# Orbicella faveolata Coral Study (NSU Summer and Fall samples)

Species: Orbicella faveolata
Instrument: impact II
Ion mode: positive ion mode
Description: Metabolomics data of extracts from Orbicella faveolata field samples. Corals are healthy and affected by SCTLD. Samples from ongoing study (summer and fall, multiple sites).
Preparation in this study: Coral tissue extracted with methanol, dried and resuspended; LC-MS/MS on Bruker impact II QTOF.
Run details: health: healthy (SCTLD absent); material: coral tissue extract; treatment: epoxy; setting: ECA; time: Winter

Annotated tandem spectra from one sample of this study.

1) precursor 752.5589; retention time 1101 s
tall [> 30 %]: 168.0787 [C5H15NO3P+] / 361.2739 [C23H37O3+] / 392.2933 / 752.5576 [C43H79NO7P+ (precursor)]
medium [10–30 %]: 81.0701 [C6H9+] / 91.0546 [C7H7+] / 93.0704 [C7H9+] / 95.0859 [C7H11+] / 105.0701 [C8H9+] / 119.0860 [C9H11+] / 121.1013 [C9H13+] / 294.3160 [C20H40N+] / 362.2776 / 611.5383 [C41H71O3+]
Annotation: The ion is C43H79NO7P+.

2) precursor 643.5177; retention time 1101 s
tall [> 30 %]: 262.2532 [C18H32N+] / 280.2635 [C18H34NO+] / 500.4826 [C34H62NO+] / 518.4919 [C34H64NO2+] / 519.4946
medium [10–30 %]: 81.0700 [C6H9+] / 95.0857 [C7H11+] / 263.2572 / 520.5051 / 625.5050 [C36H70N2O4P+] / 643.5150 [C36H72N2O5P+ (precursor)]
short [≤ 10 %]: 109.1012 [C8H13+] / 264.2687 [C18H34N+] / 501.4857
Annotation: Likely formula C36H71N2O5P ([M+H]+, ion C36H72N2O5P+).
Chance of each structure for C36H71N2O5P [M+H]+: CCCCCCCCCC=CCCC=CC(O)C(COP(=O)(O)CCN)NC(=O)CCCCCCCCCCCCCCC 0.57 | not listed 0.43

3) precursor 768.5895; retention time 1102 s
tall [> 30 %]: 184.0738 / 768.5889 [C44H83NO7P+ (precursor)]
medium [10–30 %]: 185.0766
short [≤ 10 %]: 86.0966 [C5H12N+] / 104.1071 / 125.0001 [C2H6O4P+] / 184.1759 / 186.0781
Annotation: [M+H]+ of PC O-36:4, C44H82NO7P (rule-based lipid annotation). Sum composition; the individual chains are not resolved.

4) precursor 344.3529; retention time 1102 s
tall [> 30 %]: 344.3520 [C21H46NO2+ (precursor)]
medium [10–30 %]: 74.0598 [C3H8NO+]
short [≤ 10 %]: 85.1011 [C6H13+] / 326.3409 [C21H44NO+]
Annotation: Likely formula C21H45NO2 ([M+H]+, ion C21H46NO2+).
Chance of each structure for C21H45NO2 [M+H]+: 1-amino-3-octadecoxypropan-2-ol, CCCCCCCCCCCCCCCCCCOCC(O)CN 0.11 | 2-amino-3-octadecoxypropan-1-ol, CCCCCCCCCCCCCCCCCCOCC(N)CO 0.04 | not listed 0.85

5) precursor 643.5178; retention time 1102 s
tall [> 30 %]: 262.2531 [C18H32N+] / 500.4820 [C34H62NO+] / 518.4919 [C34H64NO2+] / 519.4954
medium [10–30 %]: 81.0699 [C6H9+] / 95.0856 [C7H11+] / 263.2560 / 264.2682 [C18H34N+] / 280.2636 [C18H34NO+] / 501.4852 / 520.5035 / 625.5052 [C36H70N2O4P+] / 643.5167 [C36H72N2O5P+ (precursor)]
short [≤ 10 %]: 109.1010 [C8H13+]
Annotation: Ion formula probably C36H72N2O5P+.
Chance of each structure for C36H71N2O5P [M+H]+: CCCCCCCCCC=CCCC=CC(O)C(COP(=O)(O)CCN)NC(=O)CCCCCCCCCCCCCCC 0.57 | not listed 0.43

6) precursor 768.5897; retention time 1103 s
tall [> 30 %]: 184.0737 / 768.5881 [C44H83NO7P+ (precursor)]
medium [10–30 %]: 185.0765
short [≤ 10 %]: 86.0965 [C5H12N+] / 104.1070 / 124.9999 [C2H6O4P+] / 184.1758 / 186.0778
Annotation: ether phosphatidylcholine; PC O-36:4; C44H82NO7P; [M+H]+. Sum composition; the individual chains are not resolved.

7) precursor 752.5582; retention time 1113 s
tall [> 30 %]: 168.0789 [C5H15NO3P+] / 361.2727 [C23H37O3+] / 392.2922 [C20H43NO4P+] / 752.5569 [C43H79NO7P+ (precursor)]
medium [10–30 %]: 81.0697 [C6H9+] / 91.0542 [C7H7+] / 93.0699 [C7H9+] / 95.0856 [C7H11+] / 119.0855 [C9H11+] / 121.1016 [C9H13+] / 294.3143 [C20H40N+] / 307.2994 [C21H39O+] / 362.2761 / 611.5363
Annotation: The ion is C43H79NO7P+.

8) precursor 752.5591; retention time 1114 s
tall [> 30 %]: 168.0787 [C5H15NO3P+] / 361.2740 [C23H37O3+] / 392.2925 [C20H43NO4P+] / 752.5574 [C43H79NO7P+ (precursor)]
medium [10–30 %]: 81.0699 [C6H9+] / 91.0544 [C7H7+] / 93.0699 [C7H9+] / 95.0856 [C7H11+] / 119.0857 [C9H11+] / 121.1019 [C9H13+] / 133.1014 [C10H13+] / 294.3163 [C20H40N+] / 362.2765 / 611.5373 [C41H71O3+]
Annotation: The ion is C43H79NO7P+.

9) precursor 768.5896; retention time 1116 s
tall [> 30 %]: 184.0740 / 768.5894 [C44H83NO7P+ (precursor)]
medium [10–30 %]: 185.0768
short [≤ 10 %]: 86.0967 [C5H12N+] / 104.1073 / 125.0000 [C2H6O4P+] / 184.1761 / 186.0781
Annotation: Level 3: PC O-36:4 | C44H82NO7P | [M+H]+.

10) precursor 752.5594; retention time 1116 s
tall [> 30 %]: 168.0790 [C5H15NO3P+] / 361.2740 [C23H37O3+] / 392.2929 / 752.5574 [C43H79NO7P+ (precursor)]
medium [10–30 %]: 81.0702 [C6H9+] / 91.0543 [C7H7+] / 93.0703 [C7H9+] / 95.0856 [C7H11+] / 105.0701 [C8H9+] / 119.0859 [C9H11+] / 133.1018 [C10H13+] / 294.3159 [C20H40N+] / 362.2759 / 611.5388 [C41H71O3+]
Annotation: The ion is C43H79NO7P+.

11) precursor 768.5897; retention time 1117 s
tall [> 30 %]: 184.0741 / 768.5899 [C44H83NO7P+ (precursor)]
medium [10–30 %]: 185.0768
short [≤ 10 %]: 86.0966 [C5H12N+] / 104.1074 / 125.0001 [C2H6O4P+] / 184.1761 / 186.0778
Annotation: Level 3: PC O-36:4 | C44H82NO7P | [M+H]+. Sum composition; the individual chains are not resolved.

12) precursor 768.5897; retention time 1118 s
tall [> 30 %]: 184.0742 / 768.5903 [C44H83NO7P+ (precursor)]
medium [10–30 %]: 185.0771
short [≤ 10 %]: 86.0968 [C5H12N+] / 104.1075 / 125.0003 [C2H6O4P+] / 184.1763 / 186.0784
Annotation: [M+H]+ of PC O-36:4, C44H82NO7P (rule-based lipid annotation). Sum composition; the individual chains are not resolved.

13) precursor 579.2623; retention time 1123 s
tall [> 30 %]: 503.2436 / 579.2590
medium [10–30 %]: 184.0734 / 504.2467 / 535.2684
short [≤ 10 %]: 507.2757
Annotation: Not annotated.

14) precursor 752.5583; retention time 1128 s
tall [> 30 %]: 95.0857 [C7H11+] / 168.0786 [C5H15NO3P+] / 361.2734 [C23H37O3+] / 392.2918 [C20H43NO4P+] / 752.5555 [C43H79NO7P+ (precursor)]
medium [10–30 %]: 81.0699 [C6H9+] / 91.0544 [C7H7+] / 93.0701 [C7H9+] / 119.0853 [C9H11+] / 133.1016 [C10H13+] / 294.3157 [C20H40N+] / 307.3008 [C21H39O+] / 362.2764 / 611.5368 [C41H71O3+]
Annotation: The ion is C43H79NO7P+.

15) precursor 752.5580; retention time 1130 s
tall [> 30 %]: 168.0785 [C5H15NO3P+] / 361.2732 [C23H37O3+] / 392.2919 [C20H43NO4P+] / 752.5548 [C43H79NO7P+ (precursor)]
medium [10–30 %]: 81.0700 [C6H9+] / 91.0542 [C7H7+] / 93.0700 [C7H9+] / 95.0856 [C7H11+] / 119.0858 [C9H11+] / 121.1012 [C9H13+] / 294.3145 [C20H40N+] / 307.3007 [C21H39O+] / 362.2771 / 611.5378 [C41H71O3+]
Annotation: The ion is C43H79NO7P+.

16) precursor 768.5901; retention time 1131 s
tall [> 30 %]: 184.0738 / 768.5880 [C44H83NO7P+ (precursor)]
medium [10–30 %]: 185.0767
short [≤ 10 %]: 86.0967 [C5H12N+] / 104.1070 / 124.9999 [C2H6O4P+] / 184.1759 / 186.0781
Annotation: Lipid: PC O-36:4 (C44H82NO7P, [M+H]+).

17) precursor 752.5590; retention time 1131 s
tall [> 30 %]: 168.0782 [C5H15NO3P+] / 361.2729 [C23H37O3+] / 392.2905 [C20H43NO4P+] / 752.5558 [C43H79NO7P+ (precursor)]
medium [10–30 %]: 81.0700 [C6H9+] / 91.0542 [C7H7+] / 93.0700 [C7H9+] / 95.0856 [C7H11+] / 107.0857 [C8H11+] / 119.0857 [C9H11+] / 121.1013 [C9H13+] / 294.3155 [C20H40N+] / 362.2765 / 611.5365 [C41H71O3+]
Annotation: The ion is C43H79NO7P+. Class: Glycerophospholipids.

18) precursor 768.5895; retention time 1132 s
tall [> 30 %]: 184.0739 / 768.5880 [C44H83NO7P+ (precursor)]
short [≤ 10 %]: 86.0964 [C5H12N+] / 104.1071 / 124.9998 [C2H6O4P+] / 184.1756 / 185.0763 / 186.0777
Annotation: [M+H]+ of PC O-36:4, C44H82NO7P (rule-based lipid annotation). Sum composition; the individual chains are not resolved.

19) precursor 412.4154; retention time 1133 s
tall [> 30 %]: 156.1745 [C10H22N+] / 184.2054 [C12H26N+] / 412.4131 [C26H54NO2+ (precursor)]
medium [10–30 %]: 157.1774 / 174.1849 [C10H24NO+] / 256.2639 [C16H34NO+] / 394.4042 [C26H52NO+]
short [≤ 10 %]: 83.0854 [C6H11+] / 97.1010 [C7H13+] / 185.2079 / 202.2166 [C12H28NO+] / 228.2331 [C14H30NO+]
Annotation: Likely formula C26H53NO2 ([M+H]+, ion C26H54NO2+).

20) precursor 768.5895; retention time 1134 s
tall [> 30 %]: 184.0737 / 768.5878 [C44H83NO7P+ (precursor)]
short [≤ 10 %]: 86.0962 [C5H12N+] / 104.1069 / 124.9995 [C2H6O4P+] / 184.1753 / 185.0761 / 186.0775
Annotation: Lipid: PC O-36:4 (C44H82NO7P, [M+H]+).
